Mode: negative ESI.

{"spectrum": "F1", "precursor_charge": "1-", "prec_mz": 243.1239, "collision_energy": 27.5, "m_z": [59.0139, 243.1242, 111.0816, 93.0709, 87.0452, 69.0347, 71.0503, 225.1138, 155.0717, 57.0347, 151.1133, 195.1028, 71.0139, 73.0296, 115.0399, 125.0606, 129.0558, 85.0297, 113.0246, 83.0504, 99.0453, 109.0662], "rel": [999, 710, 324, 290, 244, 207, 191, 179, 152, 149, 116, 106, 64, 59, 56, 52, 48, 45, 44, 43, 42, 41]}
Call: Composition C12H19O5-; not identified further. Confidence 1.00.
Assigned peaks: 57.0347: C3H5O- (loss of C9H14O4) | 59.0139: C2H3O2- (loss of C10H16O3) | 69.0347: C4H5O- (loss of C8H14O4) | 71.0139: C3H3O2- (loss of C9H16O3) | 71.0503: C4H7O- (loss of C8H12O4) | 73.0296: C3H5O2- (loss of C9H14O3) | 83.0504: C5H7O- (loss of C7H12O4) | 85.0297: C4H5O2- (loss of C8H14O3) | 87.0452: C4H7O2- (loss of C8H12O3) | 93.0709: C7H9- (loss of C5H10O5) | 99.0453: C5H7O2- (loss of C7H12O3) | 109.0662: C7H9O- (loss of C5H10O4) | 111.0816: C7H11O- (loss of C5H8O4) | 113.0246: C5H5O3- (loss of C7H14O2) | 115.0399: C5H7O3- (loss of C7H12O2) | 125.0606: C7H9O2- (loss of C5H10O3) | 129.0558: C6H9O3- (loss of C6H10O2) | 151.1133: C10H15O- (loss of C2H4O4) | 155.0717: C8H11O3- (loss of C4H8O2) | 195.1028: C11H15O3- (loss of CH4O2) | 225.1138: C12H17O4- (loss of H2O) | 243.1242: C12H19O5- (precursor)

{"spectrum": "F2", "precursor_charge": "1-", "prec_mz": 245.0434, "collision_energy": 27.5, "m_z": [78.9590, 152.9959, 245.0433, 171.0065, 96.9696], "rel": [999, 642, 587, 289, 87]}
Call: Composition C6H14O8P-; not identified further. Confidence 1.00.
Assigned peaks: 78.9590: O3P- (loss of C6H14O5) | 96.9696: H2O4P- (loss of C6H12O4) | 152.9959: C3H6O5P- (loss of C3H8O3) | 171.0065: C3H8O6P- (loss of C3H6O2) | 245.0433: C6H14O8P- (precursor)

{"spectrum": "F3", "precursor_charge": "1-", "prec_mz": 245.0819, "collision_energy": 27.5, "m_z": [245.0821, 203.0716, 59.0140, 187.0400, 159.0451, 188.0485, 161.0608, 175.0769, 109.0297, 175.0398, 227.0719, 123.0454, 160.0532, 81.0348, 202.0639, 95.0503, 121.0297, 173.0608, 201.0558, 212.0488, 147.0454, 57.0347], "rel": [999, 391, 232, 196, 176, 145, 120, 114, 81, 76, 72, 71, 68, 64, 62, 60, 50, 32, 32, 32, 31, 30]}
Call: C14H13O4-; most likely C14H14O4 as [M-H]-. No structure assigned. Confidence 0.97.
Assigned peaks: 57.0347: C3H5O- (loss of C11H8O3) | 59.0140: C2H3O2- (loss of C12H10O2) | 81.0348: C5H5O- (loss of C9H8O3) | 95.0503: C6H7O- (loss of C8H6O3) | 109.0297: C6H5O2- (loss of C8H8O2) | 121.0297: C7H5O2- (loss of C7H8O2) | 123.0454: C7H7O2- (loss of C7H6O2) | 147.0454: C9H7O2- (loss of C5H6O2) | 159.0451: C10H7O2- (loss of C4H6O2) | 160.0532: C10H8O2-• | 161.0608: C10H9O2- (loss of C4H4O2) | 173.0608: C11H9O2- (loss of C3H4O2) | 175.0398: C10H7O3- (loss of C4H6O) | 175.0769: C11H11O2- (loss of C3H2O2) | 187.0400: C11H7O3- (loss of C3H6O) | 188.0485: C11H8O3-• | 201.0558: C12H9O3- (loss of C2H4O) | 202.0639: C12H10O3-• | 203.0716: C12H11O3- (loss of C2H2O) | 227.0719: C14H11O3- (loss of H2O) | 245.0821: C14H13O4- (precursor)

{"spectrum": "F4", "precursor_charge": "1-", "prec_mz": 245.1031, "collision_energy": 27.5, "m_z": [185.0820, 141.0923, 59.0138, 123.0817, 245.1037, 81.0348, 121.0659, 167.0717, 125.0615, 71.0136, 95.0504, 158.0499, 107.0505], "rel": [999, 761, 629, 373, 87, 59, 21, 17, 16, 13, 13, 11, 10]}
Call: Composition C11H17O6-; not identified further. Confidence 0.99.
Assigned peaks: 59.0138: C2H3O2- (loss of C9H14O4) | 81.0348: C5H5O- (loss of C6H12O5) | 123.0817: C8H11O- (loss of C3H6O5) | 141.0923: C8H13O2- (loss of C3H4O4) | 185.0820: C9H13O4- (loss of C2H4O2) | 245.1037: C11H17O6- (precursor)

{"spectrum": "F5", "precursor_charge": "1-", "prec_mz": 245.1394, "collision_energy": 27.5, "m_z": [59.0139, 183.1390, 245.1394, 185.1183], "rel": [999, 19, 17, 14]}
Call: C12H21O5-; most likely C12H22O5 as [M-H]-. No structure assigned. Confidence 0.97.
Assigned peaks: 59.0139: C2H3O2- (loss of C10H18O3) | 245.1394: C12H21O5- (precursor)

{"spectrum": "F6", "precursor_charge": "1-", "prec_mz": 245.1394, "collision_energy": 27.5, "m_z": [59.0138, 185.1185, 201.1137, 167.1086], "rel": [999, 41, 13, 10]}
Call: C12H21O5-; most likely C12H22O5 as [M-H]-. No structure assigned. Confidence 0.93.
Assigned peaks: 59.0138: C2H3O2- (loss of C10H18O3) | 185.1185: C10H17O3- (loss of C2H4O2)

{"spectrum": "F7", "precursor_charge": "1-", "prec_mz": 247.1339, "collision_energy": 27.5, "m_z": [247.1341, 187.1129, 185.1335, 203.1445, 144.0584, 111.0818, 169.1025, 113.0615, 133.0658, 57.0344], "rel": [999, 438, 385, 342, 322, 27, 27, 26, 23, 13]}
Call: Composition C15H19O3-; not identified further. Confidence 0.99.
Assigned peaks: 111.0818: C7H11O- (loss of C8H8O2) | 113.0615: C6H9O2- (loss of C9H10O) | 133.0658: C9H9O- (loss of C6H10O2) | 144.0584: C10H8O-• | 169.1025: C13H13- (loss of C2H6O3) | 185.1335: C14H17- (loss of CH2O3) | 187.1129: C13H15O- (loss of C2H4O2) | 203.1445: C14H19O- (loss of CO2) | 247.1341: C15H19O3- (precursor)

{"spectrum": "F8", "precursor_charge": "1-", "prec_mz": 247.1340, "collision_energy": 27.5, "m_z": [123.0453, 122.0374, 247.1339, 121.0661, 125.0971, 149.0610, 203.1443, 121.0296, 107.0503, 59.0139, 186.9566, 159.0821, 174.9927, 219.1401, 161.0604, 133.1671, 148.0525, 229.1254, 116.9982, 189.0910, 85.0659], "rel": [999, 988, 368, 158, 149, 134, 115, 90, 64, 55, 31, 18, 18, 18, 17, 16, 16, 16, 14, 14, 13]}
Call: Composition C15H19O3-; not identified further. Confidence 1.00.
Assigned peaks: 59.0139: C2H3O2- (loss of C13H16O) | 107.0503: C7H7O- (loss of C8H12O2) | 121.0296: C7H5O2- (loss of C8H14O) | 121.0661: C8H9O- (loss of C7H10O2) | 122.0374: C7H6O2-• | 123.0453: C7H7O2- (loss of C8H12O) | 125.0971: C8H13O- (loss of C7H6O2) | 149.0610: C9H9O2- (loss of C6H10O) | 203.1443: C14H19O- (loss of CO2) | 247.1339: C15H19O3- (precursor)

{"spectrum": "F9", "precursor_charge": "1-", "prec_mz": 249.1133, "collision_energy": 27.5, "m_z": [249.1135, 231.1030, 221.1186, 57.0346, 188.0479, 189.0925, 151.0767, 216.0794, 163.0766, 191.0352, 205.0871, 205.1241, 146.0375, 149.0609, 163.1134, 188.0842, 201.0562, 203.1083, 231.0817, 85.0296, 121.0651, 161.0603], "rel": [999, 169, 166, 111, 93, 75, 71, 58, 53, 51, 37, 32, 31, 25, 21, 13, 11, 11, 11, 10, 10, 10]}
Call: Composition C14H17O4-; not identified further. Confidence 1.00.
Assigned peaks: 57.0346: C3H5O- (loss of C11H12O3) | 85.0296: C4H5O2- (loss of C10H12O2) | 146.0375: C9H6O2-• | 149.0609: C9H9O2- (loss of C5H8O2) | 151.0767: C9H11O2- (loss of C5H6O2) | 161.0603: C10H9O2- (loss of C4H8O2) | 163.0766: C10H11O2- (loss of C4H6O2) | 163.1134: C11H15O- (loss of C3H2O3) | 188.0479: C11H8O3-• | 189.0925: C12H13O2- (loss of C2H4O2) | 191.0352: C10H7O4- (loss of C4H10) | 201.0562: C12H9O3- (loss of C2H8O) | 203.1083: C13H15O2- (loss of CH2O2) | 205.0871: C12H13O3- (loss of C2H4O) | 205.1241: C13H17O2- (loss of CO2) | 216.0794: C13H12O3-• | 221.1186: C13H17O3- (loss of CO) | 231.1030: C14H15O3- (loss of H2O) | 249.1135: C14H17O4- (precursor)

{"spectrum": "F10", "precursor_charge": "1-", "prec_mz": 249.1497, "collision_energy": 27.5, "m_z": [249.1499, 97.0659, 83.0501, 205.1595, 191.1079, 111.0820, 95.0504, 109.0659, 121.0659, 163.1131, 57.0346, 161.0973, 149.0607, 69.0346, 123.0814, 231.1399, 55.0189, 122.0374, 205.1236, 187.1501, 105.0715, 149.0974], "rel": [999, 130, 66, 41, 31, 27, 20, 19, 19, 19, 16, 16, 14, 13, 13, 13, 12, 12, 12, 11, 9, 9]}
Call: Composition C15H21O3-; not identified further. Confidence 1.00.
Assigned peaks: 55.0189: C3H3O- (loss of C12H18O2) | 57.0346: C3H5O- (loss of C12H16O2) | 69.0346: C4H5O- (loss of C11H16O2) | 83.0501: C5H7O- (loss of C10H14O2) | 95.0504: C6H7O- (loss of C9H14O2) | 97.0659: C6H9O- (loss of C9H12O2) | 105.0715: C8H9- (loss of C7H12O3) | 109.0659: C7H9O- (loss of C8H12O2) | 111.0820: C7H11O- (loss of C8H10O2) | 121.0659: C8H9O- (loss of C7H12O2) | 123.0814: C8H11O- (loss of C7H10O2) | 149.0607: C9H9O2- (loss of C6H12O) | 149.0974: C10H13O- (loss of C5H8O2) | 161.0973: C11H13O- (loss of C4H8O2) | 163.1131: C11H15O- (loss of C4H6O2) | 187.1501: C14H19- (loss of CH2O3) | 191.1079: C12H15O2- (loss of C3H6O) | 205.1236: C13H17O2- (loss of C2H4O) | 205.1595: C14H21O- (loss of CO2) | 231.1399: C15H19O2- (loss of H2O) | 249.1499: C15H21O3- (precursor)

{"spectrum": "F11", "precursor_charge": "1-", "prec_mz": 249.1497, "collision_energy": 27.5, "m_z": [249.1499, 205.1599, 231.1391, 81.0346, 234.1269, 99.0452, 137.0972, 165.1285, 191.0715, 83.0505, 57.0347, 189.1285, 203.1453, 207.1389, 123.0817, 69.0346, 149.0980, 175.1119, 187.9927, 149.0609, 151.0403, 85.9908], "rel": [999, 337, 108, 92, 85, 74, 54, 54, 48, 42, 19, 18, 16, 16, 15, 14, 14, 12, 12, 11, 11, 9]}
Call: Composition C15H21O3-; not identified further. Confidence 1.00.
Assigned peaks: 57.0347: C3H5O- (loss of C12H16O2) | 69.0346: C4H5O- (loss of C11H16O2) | 81.0346: C5H5O- (loss of C10H16O2) | 83.0505: C5H7O- (loss of C10H14O2) | 99.0452: C5H7O2- (loss of C10H14O) | 123.0817: C8H11O- (loss of C7H10O2) | 137.0972: C9H13O- (loss of C6H8O2) | 149.0980: C10H13O- (loss of C5H8O2) | 165.1285: C11H17O- (loss of C4H4O2) | 189.1285: C13H17O- (loss of C2H4O2) | 191.0715: C11H11O3- (loss of C4H10) | 203.1453: C14H19O- (loss of CH2O2) | 205.1599: C14H21O- (loss of CO2) | 207.1389: C13H19O2- (loss of C2H2O) | 231.1391: C15H19O2- (loss of H2O) | 234.1269: C14H18O3-• | 249.1499: C15H21O3- (precursor)

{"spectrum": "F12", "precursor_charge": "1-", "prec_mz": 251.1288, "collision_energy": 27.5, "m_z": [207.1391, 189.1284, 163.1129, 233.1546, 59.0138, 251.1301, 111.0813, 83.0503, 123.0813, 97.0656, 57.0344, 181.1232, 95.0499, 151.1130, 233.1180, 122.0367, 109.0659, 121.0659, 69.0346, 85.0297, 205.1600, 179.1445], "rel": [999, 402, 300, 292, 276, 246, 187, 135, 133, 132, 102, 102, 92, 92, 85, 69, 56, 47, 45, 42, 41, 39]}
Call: C14H19O4-; most likely C14H20O4 as [M-H]-. No structure assigned. Confidence 0.95.
Assigned peaks: 57.0344: C3H5O- (loss of C11H14O3) | 59.0138: C2H3O2- (loss of C12H16O2) | 69.0346: C4H5O- (loss of C10H14O3) | 83.0503: C5H7O- (loss of C9H12O3) | 85.0297: C4H5O2- (loss of C10H14O2) | 95.0499: C6H7O- (loss of C8H12O3) | 97.0656: C6H9O- (loss of C8H10O3) | 109.0659: C7H9O- (loss of C7H10O3) | 111.0813: C7H11O- (loss of C7H8O3) | 121.0659: C8H9O- (loss of C6H10O3) | 123.0813: C8H11O- (loss of C6H8O3) | 151.1130: C10H15O- (loss of C4H4O3) | 163.1129: C11H15O- (loss of C3H4O3) | 181.1232: C11H17O2- (loss of C3H2O2) | 189.1284: C13H17O- (loss of CH2O3) | 207.1391: C13H19O2- (loss of CO2) | 233.1180: C14H17O3- (loss of H2O) | 251.1301: C14H19O4- (precursor)

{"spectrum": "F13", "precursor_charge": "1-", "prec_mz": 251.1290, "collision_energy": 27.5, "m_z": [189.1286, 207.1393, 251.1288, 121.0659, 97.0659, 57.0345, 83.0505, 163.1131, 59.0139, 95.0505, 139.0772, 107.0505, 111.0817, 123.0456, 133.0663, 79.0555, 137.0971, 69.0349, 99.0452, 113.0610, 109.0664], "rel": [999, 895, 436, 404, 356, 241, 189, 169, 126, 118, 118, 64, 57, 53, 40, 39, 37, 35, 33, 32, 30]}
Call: C14H19O4-; most likely C14H20O4 as [M-H]-. No structure assigned. Confidence 0.99.
Assigned peaks: 57.0345: C3H5O- (loss of C11H14O3) | 59.0139: C2H3O2- (loss of C12H16O2) | 83.0505: C5H7O- (loss of C9H12O3) | 95.0505: C6H7O- (loss of C8H12O3) | 97.0659: C6H9O- (loss of C8H10O3) | 107.0505: C7H7O- (loss of C7H12O3) | 111.0817: C7H11O- (loss of C7H8O3) | 121.0659: C8H9O- (loss of C6H10O3) | 123.0456: C7H7O2- (loss of C7H12O2) | 133.0663: C9H9O- (loss of C5H10O3) | 139.0772: C8H11O2- (loss of C6H8O2) | 163.1131: C11H15O- (loss of C3H4O3) | 189.1286: C13H17O- (loss of CH2O3) | 207.1393: C13H19O2- (loss of CO2) | 251.1288: C14H19O4- (precursor)

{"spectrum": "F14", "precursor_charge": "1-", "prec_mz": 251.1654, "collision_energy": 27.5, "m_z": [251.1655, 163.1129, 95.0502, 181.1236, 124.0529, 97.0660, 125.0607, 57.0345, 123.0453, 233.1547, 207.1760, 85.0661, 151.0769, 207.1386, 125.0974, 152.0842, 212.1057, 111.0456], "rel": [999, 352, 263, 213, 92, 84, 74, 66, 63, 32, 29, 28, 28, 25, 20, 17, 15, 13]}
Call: Composition C15H23O3-; not identified further. Confidence 1.00.
Assigned peaks: 57.0345: C3H5O- (loss of C12H18O2) | 85.0661: C5H9O- (loss of C10H14O2) | 95.0502: C6H7O- (loss of C9H16O2) | 97.0660: C6H9O- (loss of C9H14O2) | 123.0453: C7H7O2- (loss of C8H16O) | 124.0529: C7H8O2-• | 125.0607: C7H9O2- (loss of C8H14O) | 125.0974: C8H13O- (loss of C7H10O2) | 151.0769: C9H11O2- (loss of C6H12O) | 163.1129: C11H15O- (loss of C4H8O2) | 181.1236: C11H17O2- (loss of C4H6O) | 207.1386: C13H19O2- (loss of C2H4O) | 207.1760: C14H23O- (loss of CO2) | 233.1547: C15H21O2- (loss of H2O) | 251.1655: C15H23O3- (precursor)

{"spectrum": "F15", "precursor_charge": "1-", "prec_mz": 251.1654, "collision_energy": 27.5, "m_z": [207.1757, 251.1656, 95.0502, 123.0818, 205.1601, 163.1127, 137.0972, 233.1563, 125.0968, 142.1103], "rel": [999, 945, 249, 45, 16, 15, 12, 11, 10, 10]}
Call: Composition C15H23O3-; not identified further. Confidence 1.00.
Assigned peaks: 95.0502: C6H7O- (loss of C9H16O2) | 123.0818: C8H11O- (loss of C7H12O2) | 207.1757: C14H23O- (loss of CO2) | 251.1656: C15H23O3- (precursor)

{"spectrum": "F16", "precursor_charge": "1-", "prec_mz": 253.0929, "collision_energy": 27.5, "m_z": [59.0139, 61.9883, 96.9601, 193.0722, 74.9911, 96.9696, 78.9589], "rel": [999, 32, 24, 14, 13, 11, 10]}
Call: C9H17O8-; most likely C9H18O8 as [M-H]-. No structure assigned. Confidence 0.91.
Assigned peaks: 59.0139: C2H3O2- (loss of C7H14O6)

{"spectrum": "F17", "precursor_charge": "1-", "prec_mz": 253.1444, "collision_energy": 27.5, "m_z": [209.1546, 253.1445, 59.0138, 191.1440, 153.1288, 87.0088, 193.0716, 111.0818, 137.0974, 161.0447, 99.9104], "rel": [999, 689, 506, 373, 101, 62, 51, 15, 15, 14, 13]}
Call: C14H21O4-; most likely C14H22O4 as [M-H]-. No structure assigned. Confidence 0.99.
Assigned peaks: 59.0138: C2H3O2- (loss of C12H18O2) | 87.0088: C3H3O3- (loss of C11H18O) | 153.1288: C10H17O- (loss of C4H4O3) | 191.1440: C13H19O- (loss of CH2O3) | 209.1546: C13H21O2- (loss of CO2) | 253.1445: C14H21O4- (precursor)

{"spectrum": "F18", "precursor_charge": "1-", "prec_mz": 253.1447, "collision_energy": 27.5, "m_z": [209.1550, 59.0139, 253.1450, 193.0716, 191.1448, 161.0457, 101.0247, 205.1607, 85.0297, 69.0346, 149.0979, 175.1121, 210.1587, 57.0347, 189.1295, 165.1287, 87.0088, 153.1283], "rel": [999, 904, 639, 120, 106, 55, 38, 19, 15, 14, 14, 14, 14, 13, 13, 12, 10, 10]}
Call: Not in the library, but it fragments like 1,9b-dihydroxy-6,6,9a-trimethyl-1,5,5a,7,8,9-hexahydrobenzo[e][2]benzofuran-3-one (CC1(C)CCCC2(C)C1CC=C1C(=O)OC(O)C12O) offset by -12.0000 = -C. 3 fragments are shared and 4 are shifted. Formula C14H22O4, [M-H]-. The scaffold is a hypothesis. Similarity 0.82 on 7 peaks.
Assigned peaks: 57.0347: C3H5O- (loss of C11H16O3) | 59.0139: C2H3O2- (loss of C12H18O2) | 69.0346: C4H5O- (loss of C10H16O3) | 85.0297: C4H5O2- (loss of C10H16O2) | 165.1287: C11H17O- (loss of C3H4O3) | 189.1295: C13H17O- (loss of CH2O2 + H2O) | 191.1448: C13H19O- (loss of CH2O3) | 209.1550: C13H21O2- (loss of CO2) | 253.1450: C14H21O4- (precursor)

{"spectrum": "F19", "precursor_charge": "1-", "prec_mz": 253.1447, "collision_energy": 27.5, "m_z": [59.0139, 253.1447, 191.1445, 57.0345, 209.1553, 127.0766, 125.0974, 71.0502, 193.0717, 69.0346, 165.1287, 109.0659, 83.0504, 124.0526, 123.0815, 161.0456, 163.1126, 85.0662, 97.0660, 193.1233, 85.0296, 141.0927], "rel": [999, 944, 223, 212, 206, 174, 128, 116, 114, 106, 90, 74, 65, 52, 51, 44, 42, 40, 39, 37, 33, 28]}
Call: C14H21O4-; most likely C14H22O4 as [M-H]-. No structure assigned. Confidence 0.99.
Assigned peaks: 57.0345: C3H5O- (loss of C11H16O3) | 59.0139: C2H3O2- (loss of C12H18O2) | 69.0346: C4H5O- (loss of C10H16O3) | 71.0502: C4H7O- (loss of C10H14O3) | 83.0504: C5H7O- (loss of C9H14O3) | 85.0662: C5H9O- (loss of C9H12O3) | 109.0659: C7H9O- (loss of C7H12O3) | 123.0815: C8H11O- (loss of C6H10O3) | 125.0974: C8H13O- (loss of C6H8O3) | 127.0766: C7H11O2- (loss of C7H10O2) | 163.1126: C11H15O- (loss of C3H6O3) | 165.1287: C11H17O- (loss of C3H4O3) | 191.1445: C13H19O- (loss of CH2O3) | 209.1553: C13H21O2- (loss of CO2) | 253.1447: C14H21O4- (precursor)
Ranked candidates for C14H22O4 [M-H]-: 5% aspergillide A, CC1CCCC=CC2CCC(O)C(CC(=O)O1)O2 | 95% something else

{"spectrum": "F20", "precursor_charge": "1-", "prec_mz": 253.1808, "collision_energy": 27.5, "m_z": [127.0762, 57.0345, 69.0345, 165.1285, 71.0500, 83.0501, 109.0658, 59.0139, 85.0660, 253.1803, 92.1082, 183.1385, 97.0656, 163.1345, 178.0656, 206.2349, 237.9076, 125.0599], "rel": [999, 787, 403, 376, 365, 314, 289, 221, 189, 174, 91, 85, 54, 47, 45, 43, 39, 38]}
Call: Composition C15H25O3-; not identified further. Confidence 1.00.
Assigned peaks: 57.0345: C3H5O- (loss of C12H20O2) | 59.0139: C2H3O2- (loss of C13H22O) | 69.0345: C4H5O- (loss of C11H20O2) | 71.0500: C4H7O- (loss of C11H18O2) | 83.0501: C5H7O- (loss of C10H18O2) | 85.0660: C5H9O- (loss of C10H16O2) | 97.0656: C6H9O- (loss of C9H16O2) | 109.0658: C7H9O- (loss of C8H16O2) | 127.0762: C7H11O2- (loss of C8H14O) | 163.1345: C8H19O3- (loss of C7H6) | 165.1285: C11H17O- (loss of C4H8O2) | 183.1385: C11H19O2- (loss of C4H6O) | 253.1803: C15H25O3- (precursor)

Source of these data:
Species named by the depositors: Illicium henryi
Instrument: Q Exactive
Title: Reference metabolome of Illicium henryi, several tissues, redundant spectra removed
